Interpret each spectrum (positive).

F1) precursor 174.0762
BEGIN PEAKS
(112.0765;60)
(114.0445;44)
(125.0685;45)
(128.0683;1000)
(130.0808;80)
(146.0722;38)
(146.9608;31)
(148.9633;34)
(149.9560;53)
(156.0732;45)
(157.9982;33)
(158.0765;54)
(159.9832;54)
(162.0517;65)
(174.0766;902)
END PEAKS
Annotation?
C7H12NO4+; most likely C7H11NO4 as [M+H]+. No structure assigned. Estimated probability 0.93. tR 0.3 min.
Peak assignments: 112.0765 C6H10NO+ loss of CH2O3; 128.0683 C6H10NO2+ loss of CH2O2; 174.0766 C7H12NO4+ precursor

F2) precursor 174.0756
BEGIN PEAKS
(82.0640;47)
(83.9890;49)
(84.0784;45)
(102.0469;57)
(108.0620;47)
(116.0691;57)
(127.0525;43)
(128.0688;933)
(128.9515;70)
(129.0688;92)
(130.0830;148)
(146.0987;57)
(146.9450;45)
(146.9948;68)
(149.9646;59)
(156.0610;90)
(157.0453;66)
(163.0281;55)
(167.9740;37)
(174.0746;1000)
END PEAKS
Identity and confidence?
C7H12NO4+; most likely C7H11NO4 as [M+H]+. No structure assigned. Estimated probability 0.98. tR 0.3 min.
Peak assignments: 82.0640 C5H8N+ loss of C2H4O4; 116.0691 C5H10NO2+ loss of C2H2O2; 128.0688 C6H10NO2+ loss of CH2O2; 174.0746 C7H12NO4+ precursor
Possible structures for C7H11NO4 [M+H]+ (probability): ACPD, NC1(C(=O)O)CCC(C(=O)O)C1 0.31; something else 0.69

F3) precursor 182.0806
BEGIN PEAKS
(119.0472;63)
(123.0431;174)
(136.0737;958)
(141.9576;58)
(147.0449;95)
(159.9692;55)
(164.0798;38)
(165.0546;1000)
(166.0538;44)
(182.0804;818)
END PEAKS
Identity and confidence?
Neutral formula C9H11NO3 ([M+H]+); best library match Tyrosine, SMILES C(N)(Cc1ccc(O)cc1)C(=O)O. (Organic acids and derivatives > Carboxylic acids and derivatives). tR 0.3 min.
Peak assignments: 119.0472 C8H7O+ loss of CH5NO2; 123.0431 C7H7O2+ loss of C2H5NO; 136.0737 C8H10NO+ loss of CH2O2; 147.0449 C9H7O2+ loss of H2O + NH3; 165.0546 C9H9O3+ loss of NH3; 182.0804 C9H12NO3+ precursor

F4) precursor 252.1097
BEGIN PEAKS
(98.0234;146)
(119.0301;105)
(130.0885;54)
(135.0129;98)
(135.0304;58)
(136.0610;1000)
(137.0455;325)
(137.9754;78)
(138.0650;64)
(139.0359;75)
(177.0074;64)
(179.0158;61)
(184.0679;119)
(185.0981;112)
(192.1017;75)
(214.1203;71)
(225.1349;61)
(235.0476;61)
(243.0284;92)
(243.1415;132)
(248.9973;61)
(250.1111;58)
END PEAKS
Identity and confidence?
C10H14N5O3+; most likely C10H13N5O3 as [M+H]+. No structure assigned. Class: Imidazopyrimidines. Estimated probability 0.91. tR 0.4 min.
Peak assignments: 98.0234 C4H4NO2+; 135.0304 C5H3N4O+; 136.0610 C5H6N5+; 137.0455 C5H5N4O+
Possible structures for C10H13N5O3 [M+H]+ (probability): cordycepin, Nc1ncnc2c1ncn2C1OC(CO)CC1O 0.13; 5'-deoxyadenosine, CC1OC(n2cnc3c(N)ncnc32)C(O)C1O 0.05; Oxetanocin A, Nc1ncnc2c1ncn2C1OC(CO)C1CO 0.04; something else 0.78

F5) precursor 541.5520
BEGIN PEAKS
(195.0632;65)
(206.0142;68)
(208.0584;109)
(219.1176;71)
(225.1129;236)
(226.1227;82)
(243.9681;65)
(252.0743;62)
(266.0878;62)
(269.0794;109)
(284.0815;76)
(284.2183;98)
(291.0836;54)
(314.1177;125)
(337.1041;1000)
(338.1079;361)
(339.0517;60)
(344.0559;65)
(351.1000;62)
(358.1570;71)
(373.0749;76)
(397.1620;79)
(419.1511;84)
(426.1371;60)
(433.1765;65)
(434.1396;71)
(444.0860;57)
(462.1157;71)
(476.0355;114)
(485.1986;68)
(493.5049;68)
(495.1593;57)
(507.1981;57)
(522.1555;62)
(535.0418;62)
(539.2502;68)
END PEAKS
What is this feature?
Unassigned. tR 2.1 min.

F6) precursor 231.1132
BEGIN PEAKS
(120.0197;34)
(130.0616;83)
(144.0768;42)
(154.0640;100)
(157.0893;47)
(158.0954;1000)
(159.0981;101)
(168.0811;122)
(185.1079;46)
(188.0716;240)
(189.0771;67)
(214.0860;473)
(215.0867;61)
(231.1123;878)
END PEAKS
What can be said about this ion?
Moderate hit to Tetrahydroharman-3-carboxylic acid, CC1NC(C(=O)O)Cc2c1[nH]c1ccccc21; C13H14N2O2 as [M+H]+. The formula is firmer than the structure. Class: Harmala alkaloids. tR 2.1 min.
Peak assignments: 154.0640 C11H8N+ loss of C2H7NO2; 158.0954 C11H12N+ loss of C2H3NO2; 168.0811 C12H10N+ loss of CH5NO2; 188.0716 C11H10NO2+ loss of C2H5N; 214.0860 C13H12NO2+ loss of NH3; 231.1123 C13H15N2O2+ precursor

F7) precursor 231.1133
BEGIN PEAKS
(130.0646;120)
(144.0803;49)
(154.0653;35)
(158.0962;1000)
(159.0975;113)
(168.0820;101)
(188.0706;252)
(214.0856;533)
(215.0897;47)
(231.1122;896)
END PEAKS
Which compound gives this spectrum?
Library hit: Tetrahydroharman-3-carboxylic acid; C13H14N2O2; [M+H]+; c12[nH]c3ccccc3c1CC(C(=O)O)NC2C. No standard was run, so an isomer is possible. Class: Alkaloids and derivatives / Harmala alkaloids. tR 2.2 min.
Peak assignments: 130.0646 C9H8N+ indolylmethyl (quinolinium); 144.0803 C10H10N+ loss of C3H5NO2; 154.0653 C11H8N+ loss of C2H7NO2; 158.0962 C11H12N+ loss of C2H3NO2; 188.0706 C11H10NO2+ loss of C2H5N; 214.0856 C13H12NO2+ loss of NH3; 231.1122 C13H15N2O2+ precursor

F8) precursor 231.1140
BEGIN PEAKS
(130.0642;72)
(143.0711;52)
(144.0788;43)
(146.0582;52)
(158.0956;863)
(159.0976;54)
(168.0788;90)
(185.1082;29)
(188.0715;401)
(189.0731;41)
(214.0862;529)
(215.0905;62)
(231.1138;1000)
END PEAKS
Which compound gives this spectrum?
Putatively Tetrahydroharman-3-carboxylic acid (C13H14N2O2, [M+H]+): CC1NC(C(=O)O)Cc2c1[nH]c1ccccc21 Stereochemistry is not determined. Class: Alkaloids and derivatives > Harmala alkaloids. tR 2.2 min.
Peak assignments: 130.0642 C9H8N+ indolylmethyl (quinolinium); 144.0788 C10H10N+ loss of C3H5NO2; 146.0582 C9H8NO+ loss of C4H7NO; 158.0956 C11H12N+ loss of C2H3NO2; 168.0788 C12H10N+ loss of CH5NO2; 185.1082 C12H13N2+ loss of CH2O2; 188.0715 C11H10NO2+ loss of C2H5N; 214.0862 C13H12NO2+ loss of NH3; 231.1138 C13H15N2O2+ precursor

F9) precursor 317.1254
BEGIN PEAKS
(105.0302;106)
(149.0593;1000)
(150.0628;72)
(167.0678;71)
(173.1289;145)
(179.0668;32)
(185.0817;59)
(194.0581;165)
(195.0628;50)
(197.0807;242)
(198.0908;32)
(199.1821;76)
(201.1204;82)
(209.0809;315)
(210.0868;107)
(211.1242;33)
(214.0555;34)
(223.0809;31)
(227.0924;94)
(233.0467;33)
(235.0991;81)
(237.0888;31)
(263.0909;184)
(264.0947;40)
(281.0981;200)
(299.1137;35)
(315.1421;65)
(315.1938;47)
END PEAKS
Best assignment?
Composition C14H21O8+; not identified further. Possibly formed in the source. Estimated probability 0.98. tR 2.3 min.
Peak assignments: 149.0593 C9H9O2+; 167.0678 C9H11O3+; 185.0817 C9H13O4+; 197.0807 C10H13O4+; 209.0809 C11H13O4+; 227.0924 C11H15O5+ loss of C3H6O3; 263.0909 C14H15O5+ loss of 3 H2O; 281.0981 C14H17O6+ loss of 2 H2O

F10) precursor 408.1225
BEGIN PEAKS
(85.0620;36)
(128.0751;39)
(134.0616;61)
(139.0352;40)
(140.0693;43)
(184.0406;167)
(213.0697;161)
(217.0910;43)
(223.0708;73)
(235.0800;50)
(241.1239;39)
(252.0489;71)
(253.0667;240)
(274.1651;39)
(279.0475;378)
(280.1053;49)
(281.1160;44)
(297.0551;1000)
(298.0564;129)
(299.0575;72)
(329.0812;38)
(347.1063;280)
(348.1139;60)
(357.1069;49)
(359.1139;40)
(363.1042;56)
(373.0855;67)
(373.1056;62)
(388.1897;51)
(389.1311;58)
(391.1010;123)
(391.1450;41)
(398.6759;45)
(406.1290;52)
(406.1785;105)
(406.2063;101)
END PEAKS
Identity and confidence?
Unassigned. tR 2.4 min.

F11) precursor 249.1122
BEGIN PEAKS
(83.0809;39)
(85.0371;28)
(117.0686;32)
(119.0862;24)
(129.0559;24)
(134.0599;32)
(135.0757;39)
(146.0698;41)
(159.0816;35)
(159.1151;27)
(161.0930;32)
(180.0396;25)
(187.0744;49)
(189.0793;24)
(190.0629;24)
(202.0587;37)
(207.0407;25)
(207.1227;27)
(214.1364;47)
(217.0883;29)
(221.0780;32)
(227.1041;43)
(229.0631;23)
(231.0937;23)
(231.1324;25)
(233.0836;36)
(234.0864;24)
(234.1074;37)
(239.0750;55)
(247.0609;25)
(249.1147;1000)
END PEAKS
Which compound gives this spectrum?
Unknown. tR 2.5 min.

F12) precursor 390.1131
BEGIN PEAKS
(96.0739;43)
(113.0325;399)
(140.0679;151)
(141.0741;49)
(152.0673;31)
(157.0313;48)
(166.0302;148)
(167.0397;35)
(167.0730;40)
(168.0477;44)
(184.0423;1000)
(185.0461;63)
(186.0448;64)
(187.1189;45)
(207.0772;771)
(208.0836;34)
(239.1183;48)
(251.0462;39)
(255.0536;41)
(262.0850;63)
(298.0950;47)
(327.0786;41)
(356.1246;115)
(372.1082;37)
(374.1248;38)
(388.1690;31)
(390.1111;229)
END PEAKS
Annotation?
Tentative: cefprozil (C18H19N3O5S, [M+H]+), CC=CC1=C(C(=O)O)N2C(=O)C(NC(=O)C(N)c3ccc(O)cc3)C2SC1, or a close isomer. (Organoheterocyclic compounds / Lactams). tR 2.6 min.
Peak assignments: 113.0325 C4H5N2O2+; 157.0313 C7H9O2S+; 166.0302 C8H8NOS+; 184.0423 C8H10NO2S+; 356.1246 C18H18N3O5+ loss of H2S; 390.1111 C18H20N3O5S+ precursor

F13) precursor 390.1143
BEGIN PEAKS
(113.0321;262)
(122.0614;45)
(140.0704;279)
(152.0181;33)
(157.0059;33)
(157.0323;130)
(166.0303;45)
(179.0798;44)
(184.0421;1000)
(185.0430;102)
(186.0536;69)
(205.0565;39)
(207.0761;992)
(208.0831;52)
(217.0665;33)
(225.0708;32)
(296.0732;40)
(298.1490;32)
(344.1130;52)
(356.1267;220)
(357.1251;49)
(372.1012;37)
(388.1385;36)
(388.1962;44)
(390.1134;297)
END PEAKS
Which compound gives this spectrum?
[M+H]+ of C18H19N3O5S. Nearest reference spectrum cefprozil, CC=CC1=C(C(=O)O)N2C(=O)C(NC(=O)C(N)c3ccc(O)cc3)C2SC1; the fit is partial, so an isomer is as likely. Class: Organoheterocyclic compounds / Lactams. tR 2.6 min.
Peak assignments: 122.0614 C4H12NOS+; 140.0704 C7H10NO2+; 157.0323 C7H9O2S+; 166.0303 C8H8NOS+; 184.0421 C8H10NO2S+; 207.0761 C10H11N2O3+; 390.1134 C18H20N3O5S+ precursor

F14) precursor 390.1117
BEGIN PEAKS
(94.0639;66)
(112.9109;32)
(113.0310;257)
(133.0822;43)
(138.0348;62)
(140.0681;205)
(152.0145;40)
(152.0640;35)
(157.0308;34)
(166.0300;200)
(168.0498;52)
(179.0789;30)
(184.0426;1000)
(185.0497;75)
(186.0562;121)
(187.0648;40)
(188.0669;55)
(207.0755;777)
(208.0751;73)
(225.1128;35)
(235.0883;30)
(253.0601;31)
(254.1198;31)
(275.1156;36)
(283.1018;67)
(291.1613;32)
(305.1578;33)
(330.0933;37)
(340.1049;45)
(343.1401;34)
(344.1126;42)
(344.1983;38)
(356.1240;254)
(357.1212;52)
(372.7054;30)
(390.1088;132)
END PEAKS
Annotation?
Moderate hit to cefprozil, CC=CC1=C(C(=O)O)N2C(=O)C(NC(=O)C(N)c3ccc(O)cc3)C2SC1; C18H19N3O5S as [M+H]+. The formula is firmer than the structure. Class: Organoheterocyclic compounds > Lactams. tR 2.7 min.
Peak assignments: 157.0308 C7H9O2S+; 166.0300 C8H8NOS+; 184.0426 C8H10NO2S+; 186.0562 C8H12NO2S+; 207.0755 C10H11N2O3+; 356.1240 C18H18N3O5+ loss of H2S; 390.1088 C18H20N3O5S+ precursor

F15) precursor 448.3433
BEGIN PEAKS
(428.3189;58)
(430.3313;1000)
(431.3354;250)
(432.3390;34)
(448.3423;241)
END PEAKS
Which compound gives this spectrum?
Composition C27H46NO4+; not identified further. Class: Steroids and steroid derivatives. Estimated probability 1.00. tR 3.0 min.
Peak assignments: 430.3313 C27H44NO3+ loss of H2O; 448.3423 C27H46NO4+ precursor

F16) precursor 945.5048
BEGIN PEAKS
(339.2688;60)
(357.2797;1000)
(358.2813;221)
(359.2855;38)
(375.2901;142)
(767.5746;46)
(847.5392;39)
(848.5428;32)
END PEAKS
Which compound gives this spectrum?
Composition C48H81O14S2+; not identified further. Class: Steroids and steroid derivatives. Estimated probability 0.99. tR 3.6 min.
Possible structures for C24H40O7S [2M+H]+ (probability): Ursodeoxycholic acid 3-sulfate, CC(CCC(=O)O)C1CCC2C3C(O)CC4CC(OS(=O)(=O)O)CCC4(C)C3CCC12C 0.13; CC(CCC(=O)O)C1CCC2C3CCC4CC(OS(=O)(=O)O)CCC4(C)C3CC(O)C12C 0.12; deoxycholic acid 12-sulfate, CC(CCC(=O)O)C1CCC2C3CCC4CC(O)CCC4(C)C3CC(OS(=O)(=O)O)C12C 0.06; Chenodeoxycholic acid sulfate, CC(CCC(=O)O)C1CCC2C3C(OS(=O)(=O)O)CC4CC(O)CCC4(C)C3CCC12C 0.04; something else 0.65

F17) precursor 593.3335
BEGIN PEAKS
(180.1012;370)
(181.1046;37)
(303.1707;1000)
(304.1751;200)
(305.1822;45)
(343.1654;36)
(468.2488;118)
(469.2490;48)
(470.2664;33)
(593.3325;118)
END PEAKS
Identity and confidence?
C33H45N4O6+; most likely C33H44N4O6 as [M+H]+. No structure assigned. Class: Tetrapyrroles and derivatives. Estimated probability 0.98. tR 3.7 min.
Peak assignments: 180.1012 C10H14NO2+; 469.2490 C30H33N2O3+; 593.3325 C33H45N4O6+ precursor
Possible structures for C33H44N4O6 [M+H]+ (probability): Urobilinogen, CCC1=C(C)C(Cc2[nH]c(Cc3[nH]c(CC4NC(=O)C(C)=C4CC)c(C)c3CCC(=O)O)c(CCC(=O)O)c2C)NC1=O 0.47; CCC1=C(C)C(Cc2[nH]c(Cc3[nH]c(CC4NC(=O)C(CC)=C4C)c(C)c3CCC(=O)O)c(CCC(=O)O)c2C)NC1=O 0.14; something else 0.39

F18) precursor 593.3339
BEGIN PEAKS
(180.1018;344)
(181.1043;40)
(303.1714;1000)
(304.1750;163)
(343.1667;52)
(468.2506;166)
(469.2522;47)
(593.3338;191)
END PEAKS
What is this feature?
C33H45N4O6+; most likely C33H44N4O6 as [M+H]+. No structure assigned. Class: Tetrapyrroles and derivatives. Estimated probability 0.98. tR 3.8 min.
Peak assignments: 180.1018 C10H14NO2+; 593.3338 C33H45N4O6+ precursor
Possible structures for C33H44N4O6 [M+H]+ (probability): Urobilinogen, CCC1=C(C)C(Cc2[nH]c(Cc3[nH]c(CC4NC(=O)C(C)=C4CC)c(C)c3CCC(=O)O)c(CCC(=O)O)c2C)NC1=O 0.47; CCC1=C(C)C(Cc2[nH]c(Cc3[nH]c(CC4NC(=O)C(CC)=C4C)c(C)c3CCC(=O)O)c(CCC(=O)O)c2C)NC1=O 0.14; something else 0.39

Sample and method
Species: Homo sapiens
Acquired on: maXis
Material: feces
Clinical group: healthy
Project: DrugMetabolism
MassIVE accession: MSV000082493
